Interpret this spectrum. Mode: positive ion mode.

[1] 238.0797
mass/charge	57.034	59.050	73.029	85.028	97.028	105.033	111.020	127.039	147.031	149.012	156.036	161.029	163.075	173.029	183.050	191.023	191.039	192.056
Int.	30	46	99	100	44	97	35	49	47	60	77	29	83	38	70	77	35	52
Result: Ion C8H11F3N3O2+; neutral C8H10F3N3O2, RDBE 4; structure open. It comes off at 19 s.
Peak assignments: m/z 57.034 C3H5O+; m/z 59.050 C3H7O+; m/z 73.029 C3H5O2+; m/z 85.028 C4H5O2+; m/z 97.028 C5H5O2+; m/z 105.033 C7H5O+; m/z 156.036 C6H4F2N3+; m/z 161.029 C6H5F2NO2+•; m/z 173.029 C7H5F2NO2+•

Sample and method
Sample origin: Homo sapiens
MS platform: Q Exactive
Sample metadata: time: day 1; method: C18 reverse phase, positive ESI, Q Exactive; material: oral cavity swab; extract: ethanol-water (9:1)
Accession: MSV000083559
